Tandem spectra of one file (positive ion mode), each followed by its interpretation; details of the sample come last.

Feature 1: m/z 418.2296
(60.0446, 7) C2H6NO+
(70.0650, 20) C4H8N+
(86.0962, 100) C5H12N+
(113.0708, 5) C5H9N2O+
(115.0861, 6) C5H11N2O+
(159.0761, 12) C6H11N2O3+
(176.1029, 9) C6H14N3O3+
(225.1221, 13) C11H17N2O3+
(272.1586, 12) C12H22N3O4+
(289.1850, 7) C12H25N4O4+
Call: C17H32N5O7+; most likely C17H31N5O7 as [M+H]+. No structure assigned. Estimated probability 0.96. Retention time: 205 s.

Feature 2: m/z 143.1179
(55.9345, 9)
(69.0698, 25) C5H9+
(75.0552, 9) C2H7N2O+
(86.0963, 100) C5H12N+
(97.0283, 8)
(98.0601, 8) C5H8NO+
(116.9719, 15)
(118.9678, 8)
(125.0233, 12)
(143.1177, 9) C7H15N2O+ (precursor)
Call: Ion formula C7H15N2O+; adduct and structure open. Possibly formed in the source. Estimated probability 0.95. Retention time: 115 s.

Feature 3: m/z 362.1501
(58.0653, 9) C3H8N+
(70.0650, 6) C4H8N+
(72.0807, 4) C4H10N+
(205.0401, 4) C10H6FN2O2+
(219.0549, 7) C11H8FN2O2+
(221.0715, 10) C11H10FN2O2+
(261.1026, 71)
(318.1602, 56) C17H21FN3O2+
(344.1393, 9)
(362.1498, 100) C18H21FN3O4+ (precursor)
Call: Putatively Levofloxacin (C18H20FN3O4, [M+H]+): CC1COc2c(N3CCN(C)CC3)c(F)cc3c(=O)c(C(=O)O)cn1c23. Retention time: 218 s.

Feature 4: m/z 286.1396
(55.0543, 5) C4H7+
(70.0650, 4) C4H8N+
(72.0806, 100) C4H10N+
(84.0442, 33) C4H6NO+
(118.0861, 37) C5H12NO2+
(129.1021, 14) C6H13N2O+
(141.0655, 7) C6H9N2O2+
(169.0604, 7) C7H9N2O3+
(175.1078, 12) C7H15N2O3+
(240.1329, 10) C11H18N3O3+
Call: C12H20N3O5+; most likely C12H19N3O5 as [M+H]+. No structure assigned. Estimated probability 0.92. Retention time: 191 s.
Chance of each structure: CC(C)C(NC(=O)CNC(=O)C1CCC(=O)N1)C(=O)O as [M+H]+ (in silico): 19%; Glu-Gly-Val, CC(C)C(NC(=O)CNC(=O)C(N)CCC(=O)O)C(=O)O as [M+H-H2O]+: 5%; not listed: 76%

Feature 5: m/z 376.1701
(70.0651, 44) C4H8N+
(84.0443, 100) C4H6NO+
(86.0963, 99) C5H12N+
(88.0391, 59) C3H6NO2+
(102.0548, 69) C4H8NO2+
(132.1018, 44) C6H14NO2+
(181.0606, 56) C8H9N2O3+
(199.0707, 21) C8H11N2O4+
(217.0816, 98) C8H13N2O5+
(245.0762, 82) C9H13N2O6+
Call: C15H26N3O8+; most likely C15H25N3O8 as [M+H]+. No structure assigned. Estimated probability 0.97. Retention time: 188 s.
Chance of each structure for C15H25N3O8 [M+H]+: Asp-Glu-Leu, CC(C)CC(NC(=O)C(CCC(=O)O)NC(=O)C(N)CC(=O)O)C(=O)O: 10%; Asp-Glu-Ile, CCC(C)C(NC(=O)C(CCC(=O)O)NC(=O)C(N)CC(=O)O)C(=O)O: 7%; Glu-Asp-Ile, CCC(C)C(NC(=O)C(CC(=O)O)NC(=O)C(N)CCC(=O)O)C(=O)O: 4%; not listed: 79%

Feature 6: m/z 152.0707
(56.9855, 2)
(92.0494, 5) C6H6N+
(93.0334, 5) C6H5O+
(110.0600, 100) C6H8NO+
(111.0440, 4) C6H7O2+
(134.0603, 3) C8H8NO+
(152.0704, 78) C8H10NO2+ (precursor)
Call: Putatively Acetaminophen (C8H9NO2, [M+H]+): CC(=O)Nc1ccc(O)cc1 Could also be 3-Acetamidophenol (CC(=O)Nc1cccc(O)c1). Retention time: 114 s.

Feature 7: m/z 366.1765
(70.0651, 6) C4H8N+
(72.0807, 7) C4H10N+
(84.0441, 16) C4H6NO+
(110.0711, 100) C5H8N3+
(176.0815, 45) C9H10N3O+
(204.0768, 9) C10H10N3O2+
(221.1028, 57) C10H13N4O2+
(249.0977, 59) C11H13N4O3+
(267.1075, 6) C11H15N4O4+
(366.1760, 58) C16H24N5O5+ (precursor)
Call: Ion formula C16H24N5O5+; adduct and structure open. Estimated probability 1.00. Retention time: 173 s.

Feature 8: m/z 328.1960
(55.0181, 6) C3H3O+
(70.0650, 9)
(73.0282, 6) C3H5O2+
(89.0596, 15) C4H9O2+
(99.0439, 100) C5H7O2+
(133.0856, 6) C6H13O3+
(161.0805, 16) C7H13O4+
(195.1223, 6) C8H19O5+
(215.1380, 6)
(311.1691, 5) C13H27O8+
Call: Ion formula C13H30NO8+; adduct and structure open. Class: Carboxylic acids and derivatives. Estimated probability 0.99. Retention time: 220 s.

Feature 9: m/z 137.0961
(55.0181, 52) C3H3O+
(67.0542, 26) C5H7+
(81.0697, 10) C6H9+
(91.0540, 23) C7H7+
(93.0697, 23) C7H9+
(95.0853, 11) C7H11+
(109.0645, 8) C7H9O+
(109.1009, 14) C8H13+
(119.0854, 24) C9H11+
(137.0959, 100) C9H13O+ (precursor)
Call: Ion formula C9H13O+; adduct and structure open. Possibly formed in the source. Estimated probability 0.99. Retention time: 193 s.

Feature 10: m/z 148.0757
(79.0540, 18) C6H7+
(89.9398, 22)
(102.0911, 47)
(103.0536, 18) C8H7+
(120.0807, 20) C8H10N+
(121.0645, 59) C8H9O+
(125.9606, 18)
(130.0647, 37) C9H8N+
(133.0519, 31) C8H7NO+•
(148.0760, 100) C9H10NO+ (precursor)
Call: Ion formula C9H10NO+; adduct and structure open. Another ion of the same compound would help confirm this. Estimated probability 0.98. Retention time: 149 s.

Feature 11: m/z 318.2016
(60.0445, 27) C2H6NO+
(72.0806, 17) C4H10N+
(86.0963, 95) C5H12N+
(87.0552, 19) C3H7N2O+
(118.0859, 6) C5H12NO2+
(128.1068, 10) C7H14NO+
(159.1122, 11) C7H15N2O2+
(173.1282, 100) C8H17N2O2+
(201.1229, 36) C9H17N2O3+
(261.1029, 43)
Call: C14H28N3O5+; most likely C14H27N3O5 as [M+H]+. No structure assigned. Class: Carboxylic acids and derivatives. Estimated probability 0.96. Retention time: 219 s.
Chance of each structure for C14H27N3O5 [M+H]+: Ser-Ile-Val, CCC(C)C(NC(=O)C(N)CO)C(=O)NC(C(=O)O)C(C)C: 35%; Ser-Leu-Val, CC(C)CC(NC(=O)C(N)CO)C(=O)NC(C(=O)O)C(C)C: 11%; not listed: 54%

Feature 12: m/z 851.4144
(70.0650, 100) C4H8N+
(84.0442, 26) C4H6NO+
(84.0807, 22) C5H10N+
(129.1018, 19) C6H13N2O+
(136.0753, 29) C8H10NO+
(181.0605, 16) C8H9N2O3+
(217.0813, 37) C8H13N2O5+
(244.1647, 26) C11H22N3O3+
(245.0766, 31)
(851.4114, 65) C38H59N8O14+ (precursor)
Call: C38H59N8O14+; most likely C38H58N8O14 as [M+H]+. No structure assigned. Class: Polypeptides. Estimated probability 0.93. Retention time: 200 s.
Chance of each structure for C38H58N8O14 [M+H]+: CC(C)C(NC(=O)C(Cc1ccc(O)cc1)NC(=O)C(NC(=O)C(CCC(=O)O)NC(=O)C(N)CC(=O)O)C(C)O)C(=O)N1CCCC1C(=O)NC(CCCCN)C(=O)O (in silico): 15%; not listed: 85%

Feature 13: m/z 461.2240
(72.0807, 100) C4H10N+
(84.0442, 43) C4H6NO+
(86.0961, 18) C5H12N+
(88.0392, 20) C3H6NO2+
(102.0548, 25) C4H8NO2+
(183.1123, 38) C9H15N2O2+
(201.1229, 44) C9H17N2O3+
(211.1075, 21) C10H15N2O3+
(233.1127, 34) C9H17N2O5+
(326.1328, 17) C14H20N3O6+
Call: C19H33N4O9+; most likely C19H32N4O9 as [M+H]+. No structure assigned. Estimated probability 0.99. Retention time: 206 s.
Chance of each structure for C19H32N4O9 [M+H]+: CC(C)C(NC(=O)C(CC(=O)O)NC(=O)C(NC(=O)C(N)CCC(=O)O)C(C)C)C(=O)O (in silico): 17%; not listed: 83%

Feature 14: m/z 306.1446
(70.0651, 63) C4H8N+
(84.0806, 12) C5H10N+
(113.0708, 34) C5H9N2O+
(115.0865, 13) C5H11N2O+
(120.0806, 100) C8H10N+
(141.0657, 9) C6H9N2O2+
(166.0861, 27) C9H12NO2+
(243.1120, 21) C14H15N2O2+
(289.1167, 15) C15H17N2O4+
(306.1441, 19) C15H20N3O4+ (precursor)
Call: Ion formula C15H20N3O4+; adduct and structure open. Estimated probability 0.99. Retention time: 183 s.

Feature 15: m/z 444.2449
(70.0650, 100) C4H8N+
(74.0598, 10) C3H8NO+
(84.0442, 8) C4H6NO+
(86.0961, 6) C5H12N+
(87.0551, 6) C3H7N2O+
(129.0658, 7) C5H9N2O2+
(188.1029, 6) C7H14N3O3+
(216.0969, 7) C8H14N3O4+
(229.1541, 83) C11H21N2O3+
(426.2343, 6) C19H32N5O6+
Call: C19H34N5O7+; most likely C19H33N5O7 as [M+H]+. No structure assigned. Estimated probability 1.00. Retention time: 210 s.

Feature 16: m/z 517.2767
(70.0650, 100) C4H8N+
(84.0806, 38) C5H10N+
(129.1022, 21) C6H13N2O+
(130.0649, 30) C9H8N+
(130.0863, 13) C6H12NO2+
(147.1125, 19) C6H15N2O2+
(156.0805, 13) C11H10N+
(159.0906, 12) C10H11N2+
(244.1649, 42) C11H22N3O3+
(517.2752, 59) C25H37N6O6+ (precursor)
Call: C25H37N6O6+; most likely C25H36N6O6 as [M+H]+. No structure assigned. Class: Polypeptides. Estimated probability 0.99. Retention time: 181 s.
Chance of each structure for C25H36N6O6 [M+H]+: NCCCCC(NC(=O)C1CCCN1C(=O)C(CO)NC(=O)C(N)Cc1c[nH]c2ccccc12)C(=O)O (in silico): 20%; not listed: 80%

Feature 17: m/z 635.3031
(70.0651, 14) C4H8N+
(84.0443, 9) C4H6NO+
(84.0806, 61) C5H10N+
(120.0806, 53) C8H10N+
(129.1020, 100) C6H13N2O+
(217.0813, 15) C8H13N2O5+
(245.0760, 13) C9H13N2O6+
(276.1695, 14) C15H22N3O2+
(392.1449, 8) C18H22N3O7+
(635.3009, 33) C29H43N6O10+ (precursor)
Call: C29H43N6O10+; most likely C29H42N6O10 as [M+H]+. No structure assigned. Class: Polypeptides. Estimated probability 0.97. Retention time: 205 s.
Chance of each structure for C29H42N6O10 [M+H]+: NCCCCC(NC(=O)C(Cc1ccccc1)NC(=O)C(CCC(=O)O)NC(=O)C(N)CC(=O)O)C(=O)N1CCCC1C(=O)O (in silico): 20%; not listed: 80%

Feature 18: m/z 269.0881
(69.0335, 4) C4H5O+
(73.0283, 2)
(81.0334, 3)
(99.0439, 8) C5H7O2+
(110.0348, 12) C4H4N3O+
(117.0545, 11) C5H9O3+
(136.0140, 3)
(153.0405, 100) C5H5N4O2+
(154.0245, 10) C5H4N3O3+
Call: C10H13N4O5+; most likely C10H12N4O5 as [M+H]+. No structure assigned. Estimated probability 0.98. Retention time: 83 s.
Chance of each structure for C10H12N4O5 [M+H]+: O=c1[nH]c(=O)c2ncn(C3CC(O)C(CO)O3)c2[nH]1: 6%; xanthosine, O=c1nc(O)c2c(ncn2C2CC(O)C(CO)O2)[nH]1: 4%; not listed: 90%

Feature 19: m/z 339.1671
(70.0653, 100) C4H8N+
(113.0711, 55) C5H9N2O+
(115.0871, 16) C5H11N2O+
(136.0760, 73) C8H10NO+
(141.0662, 19) C6H9N2O2+
(165.0553, 38) C9H9O3+
(182.0817, 30) C9H12NO3+
(259.1086, 18) C14H15N2O3+
(305.1151, 16)
(322.1404, 95) C15H20N3O5+
Call: C15H23N4O5+; most likely C15H22N4O5 as [M+H]+. No structure assigned. Estimated probability 0.98. Retention time: 67 s.
Chance of each structure for C15H22N4O5 [M+H]+: NC(=O)NCCCC(N)C(=O)NC(Cc1ccc(O)cc1)C(=O)O (in silico): 21%; not listed: 79%

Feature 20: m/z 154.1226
(55.0180, 32) C3H3O+
(67.0542, 10) C5H7+
(91.0541, 8) C7H7+
(93.0696, 5) C7H9+
(95.0856, 9) C7H11+
(109.1009, 11) C8H13+
(119.0853, 12) C9H11+
(136.1120, 7) C9H14N+
(137.0958, 58) C9H13O+
(154.1223, 100) C9H16NO+ (precursor)
Call: Ion formula C9H16NO+; adduct and structure open. Estimated probability 1.00. Retention time: 193 s.

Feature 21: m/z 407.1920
(70.0650, 100) C4H8N+
(84.0805, 5) C5H10N+
(86.0962, 4)
(120.0806, 35) C8H10N+
(129.1021, 5) C6H13N2O+
(177.1017, 10) C10H13N2O+
(203.1022, 80) C8H15N2O4+
Call: C19H27N4O6+; most likely C19H26N4O6 as [M+H]+. No structure assigned. Class: Polypeptides. Estimated probability 1.00. Retention time: 210 s.
Chance of each structure for C19H26N4O6 [M+H]+: NCC(=O)NC(Cc1ccccc1)C(=O)N1CCCC1C(=O)NC(CO)C(=O)O (in silico): 22%; not listed: 78%

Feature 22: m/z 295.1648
(56.0496, 4) C3H6N+
(84.0442, 64) C4H6NO+
(86.0963, 42) C5H12N+
(102.0548, 11) C4H8NO2+
(120.0806, 100) C8H10N+
(166.0860, 48) C9H12NO2+
(182.0807, 5) C9H12NO3+
(186.0912, 5) C12H12NO+
(231.1122, 32) C13H15N2O2+
(277.1176, 45)
Call: C15H23N2O4+; most likely C15H22N2O4 as [M+H]+. No structure assigned. Class: Carboxylic acids and derivatives. Estimated probability 0.97. Retention time: 188 s.

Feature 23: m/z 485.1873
(70.0651, 100) C4H8N+
(81.0309, 5)
(84.0443, 24) C4H6NO+
(120.9119, 6)
(245.1124, 62) C10H17N2O5+
(339.4218, 6)
Call: C20H29N4O10+; most likely C20H28N4O10 as [M+H]+. No structure assigned. Estimated probability 0.93. Retention time: 162 s.
Chance of each structure for C20H28N4O10 [M+H]+: O=C(O)CCC(NC(=O)C1CCCN1C(=O)C(CCC(=O)O)NC(=O)C1CCC(=O)N1)C(=O)O (in silico): 16%; not listed: 84%

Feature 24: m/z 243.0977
(69.0338, 3) C4H5O+
(73.0284, 5) C3H5O2+
(81.0334, 4) C5H5O+
(99.0441, 12) C5H7O2+
(105.0700, 4)
(110.0237, 5) C5H4NO2+
(117.0546, 18) C5H9O3+ (piece *C1CC(O)C(CO)O1)
(127.0502, 100) C5H7N2O2+ (piece *n1cc(C)c(=O)[nH]c1=O)
(155.9560, 3)
(184.7741, 3)
Call: [M+H]+, C10H14N2O5, Cc1cn(C2CC(O)C(CO)O2)c(=O)[nH]c1=O, Thymidine [level 2]. Retention time: 80 s.

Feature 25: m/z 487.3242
(84.0807, 28) C5H10N+
(86.0963, 100) C5H12N+
(129.1019, 17) C6H13N2O+
(130.0856, 14) C6H12NO2+
(141.1016, 13) C7H13N2O+
(155.1179, 18) C8H15N2O+
(183.1125, 18) C9H15N2O2+
(200.1390, 41) C9H18N3O2+
(228.1335, 21) C10H18N3O3+
(487.3235, 71) C22H43N6O6+ (precursor)
Call: C22H43N6O6+; most likely C22H42N6O6 as [M+H]+. No structure assigned. Class: Polypeptides. Estimated probability 0.98. Retention time: 195 s.

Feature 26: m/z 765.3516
(70.0650, 59) C4H8N+
(84.0442, 21) C4H6NO+
(101.0706, 11) C4H9N2O+
(130.0494, 10) C5H8NO3+
(147.0766, 15) C5H11N2O3+
(169.0611, 9) C7H9N2O3+
(244.1294, 41)
(297.1193, 9)
(341.1809, 100)
(425.1738, 9)
Call: C32H49N10O12+; most likely C32H48N10O12 as [M+H]+. No structure assigned. Class: Polypeptides. Estimated probability 0.92. Retention time: 178 s.
Chance of each structure for C32H48N10O12 [M+H]+: NC(=O)CCC(NC(=O)C1CCCN1C(=O)C1CCCN1C(=O)C(CCC(N)=O)NC(=O)C(CCC(N)=O)NC(=O)CNC(=O)C1CCC(=O)N1)C(=O)O (in silico): 21%; not listed: 79%

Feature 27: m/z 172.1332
(55.0180, 16) C3H3O+
(67.0542, 6) C5H7+
(91.0541, 6) C7H7+
(93.0697, 5) C7H9+
(95.0853, 17) C7H11+
(109.1010, 7) C8H13+
(119.0853, 15) C9H11+
(137.0958, 51) C9H13O+
(154.1223, 100) C9H16NO+
(172.1328, 56) C9H18NO2+ (precursor)
Call: Putatively gabapentin (C9H17NO2, [M+H]+): NCC1(CC(=O)O)CCCCC1. Retention time: 192 s.

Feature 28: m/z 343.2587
(55.0181, 5) C3H3O+
(67.0540, 3)
(70.0650, 5) C4H8N+
(91.0541, 3)
(95.0852, 4)
(109.1010, 3)
(119.0854, 4) C9H11+
(137.0957, 17) C9H13O+
(154.1224, 39) C9H16NO+
(172.1328, 100) C9H18NO2+
Call: Ion formula C18H35N2O4+; adduct and structure open. Estimated probability 1.00. Retention time: 194 s.

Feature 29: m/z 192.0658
(94.0651, 29) C6H8N+
(99.0079, 17) C4H3O3+
(104.0494, 8) C7H6N+
(130.0496, 10)
(132.0444, 15) C8H6NO+
(146.0600, 100) C9H8NO+
(150.0547, 18) C8H8NO2+
(174.0549, 26) C10H8NO2+
(174.0767, 13)
(192.0662, 18) C10H10NO3+ (precursor)
Call: Ion formula C10H10NO3+; adduct and structure open. Estimated probability 1.00. Retention time: 82 s.

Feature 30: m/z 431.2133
(70.0650, 100) C4H8N+
(86.0962, 16) C5H12N+
(88.0392, 3)
(129.1018, 2)
(141.1018, 2)
(156.1017, 3)
(185.0918, 2)
(201.1228, 13) C9H17N2O3+
(203.1023, 78) C8H15N2O4+
(229.1176, 3)
Call: C18H31N4O8+; most likely C18H30N4O8 as [M+H]+. No structure assigned. Estimated probability 0.99. Retention time: 196 s.
Chance of each structure for C18H30N4O8 [M+H]+: CCC(C)C(NC(=O)C(N)CC(=O)O)C(=O)N1CCCC1C(=O)NC(CO)C(=O)O (in silico): 11%; CC(C)CC(NC(=O)C(N)CC(=O)O)C(=O)N1CCCC1C(=O)NC(CO)C(=O)O (in silico): 6%; not listed: 83%

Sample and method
Sample origin: Homo sapiens
Instrument: Q Exactive
Treatment: before Trikafta
Clinical group: cystic fibrosis
Title: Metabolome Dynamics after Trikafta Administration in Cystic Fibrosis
